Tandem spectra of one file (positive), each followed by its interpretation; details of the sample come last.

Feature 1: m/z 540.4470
89.0602 100
327.2031 84 C14H31O8+
133.0865 78
176.8761 30
112.8962 27
441.3770 13
269.0292 13
314.1659 13
122.0583 13
141.9469 12
200.8249 12
139.0836 11
Call: C28H62NO8+; most likely C28H58O8 as [M+NH4]+. No structure assigned. Likely class: Organooxygen compounds. Eluted at 1180 s. Energy setting: 35.
Ranked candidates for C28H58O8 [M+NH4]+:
- 0.56 CCCCCCCCCCCCCCOCCOCCOCCOCCOCCOCCOCCO
- 0.44 something else

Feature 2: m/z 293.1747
59.0495 100 C3H7O+
149.0239 98 C8H5O3+ (C9H20O lost)
57.0703 52 C4H9+
71.0860 38 C5H11+
85.1016 34 C6H13+
60.0527 16
117.0913 11 C6H13O2+ (C11H12O2 lost)
72.0891 10
86.1049 10
58.0735 9
135.1021 6 C6H15O3+ (C11H10O lost)
188.8159 5
92.0028 5
202.8774 4
Call: C17H25O4+; most likely C17H24O4 as [M+H]+. No structure assigned. Eluted at 1181 s. Energy setting: 35.
Ranked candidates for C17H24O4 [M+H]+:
- 0.14 monoisononyl phthalate, CC(C)CCCCCCOC(=O)c1ccccc1C(=O)O
- 0.86 something else

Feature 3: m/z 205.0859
149.0238 100 C8H5O3+ (C4H8 lost)
72.9513 27
122.8883 23
180.9842 22
Call: Ion formula C12H13O3+; adduct and structure open. Eluted at 1181 s. Energy setting: 35.
Ranked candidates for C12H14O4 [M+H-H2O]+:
- 0.14 Monobutyl phthalate, CCCCOC(=O)c1ccccc1C(=O)O
- 0.86 something else

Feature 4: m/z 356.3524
338.3427 100 C22H44NO+ (H2O lost)
83.0858 49 C6H11+
97.1015 35 C7H13+
321.3167 35 C22H41O+ (H2O + NH3 lost)
69.0701 32 C5H9+
55.0545 29 C4H7+
112.8962 27
57.0702 25 C4H9+
81.0701 24 C6H9+
93.0702 22 C7H9+
109.1013 19 C8H13+
303.3055 18 C22H39+ (2 H2O + NH3 lost)
172.0659 18
121.8371 17
Call: Ion formula C22H46NO2+; adduct and structure open. Eluted at 1183 s. Energy setting: 35.

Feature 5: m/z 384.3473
338.3433 100 C22H44NO+ (CH2O2 lost)
176.8759 70
81.0704 44 C6H9+
321.3171 35 C22H41O+ (CH5NO2 lost)
207.9018 32
69.0702 31 C5H9+
97.1018 31 C7H13+
303.3055 31 C22H39+ (CH7NO3 lost)
308.8013 29
94.9301 28
324.7931 25
114.8927 25
329.3164 24
Call: Ion formula C23H46NO3+; adduct and structure open. Eluted at 1184 s. Energy setting: 35.
Ranked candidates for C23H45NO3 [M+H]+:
- 0.30 Serinolamide A, CCCCCCCCCCCCCC=CCCC(=O)N(C)C(CO)COC
- 0.70 something else

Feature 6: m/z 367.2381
176.1442 100 C12H18N+ (C11H13NO2 lost)
190.0870 91 C11H12NO2+ (C12H19N lost)
294.1864 37 C20H24NO+ (C3H7NO lost)
367.2405 26 C23H31N2O2+ (precursor)
176.8761 19
113.9361 12
322.1815 12 C21H24NO2+ (C2H7N lost)
71.9503 11
296.9955 10
183.9097 10
Call: Best structure, with high confidence: 2-Benzyl-2-dimethylamino-1-(4-morpholinophenyl)-1-butanone, CCC(Cc1ccccc1)(C(=O)c1ccc(N2CCOCC2)cc1)N(C)C (C23H30N2O2, [M+H]+). Likely class: Oxazinanes. Eluted at 1184 s. Energy setting: 35.
Ranked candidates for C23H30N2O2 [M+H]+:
- 0.91 2-Benzyl-2-dimethylamino-1-(4-morpholinophenyl)-1-butanone, CCC(Cc1ccccc1)(C(=O)c1ccc(N2CCOCC2)cc1)N(C)C
- 0.09 something else

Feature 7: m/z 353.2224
162.1285 100 C11H16N+ (C11H13NO2 lost)
244.1581 42 C15H20N2O+•
176.8757 13
353.2220 10 C22H29N2O2+ (precursor)
177.8701 10
190.0868 10 C11H12NO2+ (C11H17N lost)
229.1337 9 C14H17N2O+ (C8H12O lost)
69.8824 8
176.1449 8 C12H18N+ (C10H11NO2 lost)
Call: Ion formula C22H29N2O2+; adduct and structure open. Likely class: Oxazinanes. Eluted at 1188 s. Energy setting: 35.

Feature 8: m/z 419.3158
149.0239 100 C8H5O3+
71.0859 61 C5H11+
85.1015 37 C6H13+
112.8961 35
57.0702 22 C4H9+
138.8927 11
94.9300 10
279.8003 9
62.9585 9
212.0830 9
54.0441 9
51.0275 9
Call: C26H43O4+; most likely C26H42O4 as [M+H]+. No structure assigned. Likely class: Benzene and substituted derivatives. Eluted at 1189 s. Energy setting: 35.
Ranked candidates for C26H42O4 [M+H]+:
- 0.30 Diisononyl phthalate, CC(C)CCCCCCOC(=O)c1ccccc1C(=O)OCCCCCCC(C)C
- 0.06 Bis(3,5,5-trimethylhexyl) phthalate, CC(CCOC(=O)c1ccccc1C(=O)OCCC(C)CC(C)(C)C)CC(C)(C)C
- 0.04 Dinonyl phthalate, CCCCCCCCCOC(=O)c1ccccc1C(=O)OCCCCCCCCC
- 0.03 Octyl decyl phthalate, CCCCCCCCCCOC(=O)c1ccccc1C(=O)OCCCCCCCC
- 0.57 something else

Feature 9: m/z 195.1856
195.1863 100 C12H23N2+ (precursor)
139.1237 10 C8H15N2+ (C4H8 lost)
180.1629 8
179.1547 7 C11H19N2+ (CH4 lost)
138.1157 5
71.8957 4
123.0916 4 C7H11N2+ (C5H12 lost)
78.9158 4
60.9876 4
Call: Ion formula C12H23N2+; adduct and structure open. Eluted at 1196 s. Energy setting: 35.

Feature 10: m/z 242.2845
242.2853 100 C16H36N+ (precursor)
142.1597 39 C9H20N+ (C7H16 lost)
100.1126 20 C6H14N+ (C10H22 lost)
186.2224 13 C12H28N+ (C4H8 lost)
184.2068 6 C12H26N+ (C4H10 lost)
130.1597 4 C8H20N+ (C8H16 lost)
58.0655 3
94.9301 2
128.1438 1 C8H18N+ (C8H18 lost)
74.0968 1 C4H12N+ (C12H24 lost)
57.0702 1
Call: [M]+ of Tetrabutylammonium (C16H36N); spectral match. C(CCC)[N+](CCCC)(CCCC)CCCC Stereochemistry is not determined. Class: Organonitrogen compounds. Eluted at 1220 s. Energy setting: 35.

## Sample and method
Source: Vibrio cholerae
Mass spectrometer: Thermo Fusion Orbitrap
Material: bacterial cells
Strain: N16961 background
Method: hilic pos
Sample: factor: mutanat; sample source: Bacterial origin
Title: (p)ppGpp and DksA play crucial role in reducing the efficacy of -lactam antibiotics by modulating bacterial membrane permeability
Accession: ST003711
